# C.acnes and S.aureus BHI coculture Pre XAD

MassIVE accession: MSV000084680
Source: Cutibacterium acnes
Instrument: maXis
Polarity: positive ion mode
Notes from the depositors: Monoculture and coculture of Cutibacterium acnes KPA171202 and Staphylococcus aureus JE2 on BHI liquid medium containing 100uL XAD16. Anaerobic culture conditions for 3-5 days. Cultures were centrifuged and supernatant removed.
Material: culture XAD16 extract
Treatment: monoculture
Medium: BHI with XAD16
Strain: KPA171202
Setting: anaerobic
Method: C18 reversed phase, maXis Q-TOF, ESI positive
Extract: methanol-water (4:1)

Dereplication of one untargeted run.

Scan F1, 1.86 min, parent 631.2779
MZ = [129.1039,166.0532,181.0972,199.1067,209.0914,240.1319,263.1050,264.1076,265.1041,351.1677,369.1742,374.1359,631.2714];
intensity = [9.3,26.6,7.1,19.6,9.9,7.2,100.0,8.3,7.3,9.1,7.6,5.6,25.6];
Likely formula C26H42N6O10S ([M+H]+, ion C26H43N6O10S+). Likely class: Polypeptides. Confidence 0.91.
Candidates for C26H42N6O10S [M+H]+, with the chance of each: 0.23 CS(=O)CCC(NC(=O)C1CCCN1C(=O)C(CCC(=O)O)NC(=O)C(CCCCN)NC(=O)C1CCC(=O)N1)C(=O)O (in silico); 0.77 not listed
Assigned peaks: 631.2714 C26H43N6O10S+ (precursor); 369.1742 C15H29O10+; 209.0914 C10H13N2O3+; 199.1067 C9H15N2O3+; 181.0972 C9H13N2O2+; 166.0532 C5H12NO3S+

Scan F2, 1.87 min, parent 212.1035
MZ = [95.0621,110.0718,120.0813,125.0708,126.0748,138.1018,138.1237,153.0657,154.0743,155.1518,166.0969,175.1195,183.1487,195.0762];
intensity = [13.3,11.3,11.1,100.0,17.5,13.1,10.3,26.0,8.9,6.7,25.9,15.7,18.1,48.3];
Likely formula C9H13N3O3 ([M+H]+, ion C9H14N3O3+). Likely class: Carboxylic acids and derivatives. Confidence 0.92.
Assigned peaks: 195.0762 C9H11N2O3+; 166.0969 C8H12N3O+; 153.0657 C7H9N2O2+; 138.1018 C7H12N3+; 125.0708 C6H9N2O+; 120.0813 C8H10N+; 110.0718 C5H8N3+

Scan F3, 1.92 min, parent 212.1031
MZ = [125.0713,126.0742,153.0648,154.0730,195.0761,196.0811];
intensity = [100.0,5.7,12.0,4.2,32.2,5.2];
Likely formula C9H13N3O3 ([M+H]+, ion C9H14N3O3+). Likely class: Carboxylic acids and derivatives. Confidence 0.91.
Candidates for C9H13N3O3 [M+H]+, with the chance of each: 0.06 NC(=O)CC1NC(=O)C2CCCN2C1=O (in silico); 0.04 2-amino-3-(4,6-dimethyl-2-oxopyrimidin-1-yl)propanoic acid, Cc1cc(C)n(CC(N)C(=O)O)c(=O)n1; 0.90 not listed
Assigned peaks: 195.0761 C9H11N2O3+; 153.0648 C7H9N2O2+; 125.0713 C6H9N2O+

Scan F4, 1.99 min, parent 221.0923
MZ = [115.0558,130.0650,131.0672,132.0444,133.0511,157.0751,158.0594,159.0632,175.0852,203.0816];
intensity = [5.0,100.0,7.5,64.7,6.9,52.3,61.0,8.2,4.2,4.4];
Likely formula C11H12N2O3 ([M+H]+, ion C11H13N2O3+). Likely class: Indoles and derivatives. Confidence 0.98.
Candidates for C11H12N2O3 [M+H]+, with the chance of each: 0.25 Oxindolylalanine, NC(CC1C(=O)Nc2ccccc21)C(=O)O; 0.05 2-amino-3-(3-hydroxyindol-3-yl)propanoic acid, NC(CC1(O)C=Nc2ccccc21)C(=O)O; 0.04 2-(3-amino-2-oxo-3,4-dihydro-1H-quinolin-4-yl)acetic acid, NC1C(=O)Nc2ccccc2C1CC(=O)O; 0.03 NC1CC2(O)C(O)c3ccccc3N2C1=O (in silico); 0.63 not listed
Assigned peaks: 203.0816 C11H11N2O2+; 158.0594 C10H8NO+; 157.0751 C10H9N2+; 132.0444 C8H6NO+; 130.0650 C9H8N+

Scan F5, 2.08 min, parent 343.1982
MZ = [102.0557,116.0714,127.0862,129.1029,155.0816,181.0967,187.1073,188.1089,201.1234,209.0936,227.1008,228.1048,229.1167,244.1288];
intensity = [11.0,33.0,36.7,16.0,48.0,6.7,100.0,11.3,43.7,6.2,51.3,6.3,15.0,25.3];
Likely formula C15H26N4O5 ([M+H]+, ion C15H27N4O5+). Likely class: Polypeptides. Confidence 0.97.
Candidates for C15H26N4O5 [M+H]+, with the chance of each: 0.12 CC(NC(=O)C1CCCN1C(=O)CNC(=O)C(N)C(C)C)C(=O)O (in silico); 0.88 not listed
Assigned peaks: 244.1288 C10H18N3O4+; 201.1234 C9H17N2O3+; 187.1073 C8H15N2O3+; 181.0967 C9H13N2O2+; 155.0816 C7H11N2O2+; 129.1029 C6H13N2O+; 127.0862 C6H11N2O+; 116.0714 C5H10NO2+; 102.0557 C4H8NO2+

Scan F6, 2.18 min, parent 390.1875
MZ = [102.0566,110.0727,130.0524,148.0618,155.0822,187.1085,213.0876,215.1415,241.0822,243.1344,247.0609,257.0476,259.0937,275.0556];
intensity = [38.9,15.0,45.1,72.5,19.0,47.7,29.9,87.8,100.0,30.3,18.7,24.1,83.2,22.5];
Likely formula C16H27N3O8 ([M+H]+, ion C16H28N3O8+). Confidence 0.96.
Candidates for C16H27N3O8 [M+H]+, with the chance of each: 0.08 Ile-Glu-Glu, CCC(C)C(N)C(=O)NC(CCC(=O)O)C(=O)NC(CCC(=O)O)C(=O)O; 0.08 Leu-Glu-Glu, CC(C)CC(N)C(=O)NC(CCC(=O)O)C(=O)NC(CCC(=O)O)C(=O)O; 0.84 not listed
Assigned peaks: 243.1344 C11H19N2O4+; 241.0822 C10H13N2O5+; 215.1415 C13H17N3+•; 213.0876 C9H13N2O4+; 155.0822 C7H11N2O2+; 130.0524 C8H6N2+•

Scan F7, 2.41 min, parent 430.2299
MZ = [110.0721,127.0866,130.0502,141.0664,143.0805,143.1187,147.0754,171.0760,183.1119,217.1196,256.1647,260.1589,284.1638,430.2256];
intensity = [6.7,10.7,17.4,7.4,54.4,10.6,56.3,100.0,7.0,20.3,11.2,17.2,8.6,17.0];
Likely formula C18H31N5O7 ([M+H]+, ion C18H32N5O7+). Confidence 0.94.
Assigned peaks: 430.2256 C18H32N5O7+ (precursor); 256.1647 C12H22N3O3+; 183.1119 C9H15N2O2+; 171.0760 C7H11N2O3+; 147.0754 C5H11N2O3+; 143.0805 C6H11N2O2+; 141.0664 C6H9N2O2+; 130.0502 C5H8NO3+; 127.0866 C6H11N2O+

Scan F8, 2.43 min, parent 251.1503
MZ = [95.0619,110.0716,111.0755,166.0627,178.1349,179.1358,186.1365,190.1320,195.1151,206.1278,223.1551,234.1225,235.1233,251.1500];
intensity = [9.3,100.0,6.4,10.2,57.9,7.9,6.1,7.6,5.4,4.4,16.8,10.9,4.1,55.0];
Composition C12H19N4O2+; not identified further. Confidence 1.00.
Candidates for C12H18N4O2 [M+H]+, with the chance of each: 0.10 Cyclo(histidyl-leucyl), CC(C)CC1NC(=O)C(Cc2cnc[nH]2)NC1=O; 0.90 not listed
Assigned peaks: 251.1500 C12H19N4O2+ (precursor); 234.1225 C12H16N3O2+; 223.1551 C11H19N4O+; 206.1278 C11H16N3O+; 110.0716 C5H8N3+

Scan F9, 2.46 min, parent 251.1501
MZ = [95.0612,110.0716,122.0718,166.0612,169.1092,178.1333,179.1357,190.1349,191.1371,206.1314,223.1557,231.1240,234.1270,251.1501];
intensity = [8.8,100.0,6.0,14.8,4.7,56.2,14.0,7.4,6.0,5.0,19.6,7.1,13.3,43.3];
Composition C12H19N4O2+; not identified further. Confidence 1.00.
Candidates for C12H18N4O2 [M+H]+, with the chance of each: 0.10 Cyclo(histidyl-leucyl), CC(C)CC1NC(=O)C(Cc2cnc[nH]2)NC1=O; 0.90 not listed
Assigned peaks: 251.1501 C12H19N4O2+ (precursor); 223.1557 C11H19N4O+; 178.1333 C10H16N3+; 166.0612 C7H8N3O2+; 122.0718 C6H8N3+; 110.0716 C5H8N3+

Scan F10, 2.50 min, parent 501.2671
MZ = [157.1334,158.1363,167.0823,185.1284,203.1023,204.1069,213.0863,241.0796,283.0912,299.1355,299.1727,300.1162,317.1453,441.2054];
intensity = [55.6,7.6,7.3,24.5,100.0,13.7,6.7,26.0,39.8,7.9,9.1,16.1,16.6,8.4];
Likely formula C21H36N6O8 ([M+H]+, ion C21H37N6O8+). Confidence 0.98.
Candidates for C21H36N6O8 [M+H]+, with the chance of each: 0.07 CC(C)CC(NC(=O)C(C)N)C(=O)NC(CC(N)=O)C(=O)N1CCCC1C(=O)NC(CO)C(=O)O (in silico); 0.04 CCC(C)C(NC(=O)C(C)N)C(=O)NC(CC(N)=O)C(=O)N1CCCC1C(=O)NC(CO)C(=O)O (in silico); 0.89 not listed
Assigned peaks: 317.1453 C12H21N4O6+; 300.1162 C10H16N6O5+•; 283.0912 C12H15N2O6+; 213.0863 C9H13N2O4+; 203.1023 C8H15N2O4+; 185.1284 C9H17N2O2+; 157.1334 C8H17N2O+

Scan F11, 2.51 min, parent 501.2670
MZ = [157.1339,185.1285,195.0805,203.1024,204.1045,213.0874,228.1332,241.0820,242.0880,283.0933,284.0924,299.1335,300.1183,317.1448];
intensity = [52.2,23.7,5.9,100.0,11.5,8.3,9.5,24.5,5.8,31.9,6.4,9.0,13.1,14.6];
Likely formula C21H36N6O8 ([M+H]+, ion C21H37N6O8+). Likely class: Polypeptides. Confidence 0.98.
Candidates for C21H36N6O8 [M+H]+, with the chance of each: 0.07 CC(C)CC(NC(=O)C(C)N)C(=O)NC(CC(N)=O)C(=O)N1CCCC1C(=O)NC(CO)C(=O)O (in silico); 0.04 CCC(C)C(NC(=O)C(C)N)C(=O)NC(CC(N)=O)C(=O)N1CCCC1C(=O)NC(CO)C(=O)O (in silico); 0.89 not listed
Assigned peaks: 317.1448 C12H21N4O6+; 300.1183 C12H18N3O6+; 299.1335 C12H19N4O5+; 228.1332 C10H18N3O3+; 203.1024 C8H15N2O4+; 195.0805 C14H11O+; 185.1285 C9H17N2O2+; 157.1339 C8H17N2O+

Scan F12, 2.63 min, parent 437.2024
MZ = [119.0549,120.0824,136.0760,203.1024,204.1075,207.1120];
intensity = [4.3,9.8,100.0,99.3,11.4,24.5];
Likely formula C20H28N4O7 ([M+H]+, ion C20H29N4O7+). Confidence 0.90.
Candidates for C20H28N4O7 [M+H]+, with the chance of each: 0.21 CC(N)C(=O)NC(Cc1ccc(O)cc1)C(=O)N1CCCC1C(=O)NC(CO)C(=O)O (in silico); 0.79 not listed
Assigned peaks: 207.1120 C11H15N2O2+; 203.1024 C8H15N2O4+; 136.0760 C8H10NO+
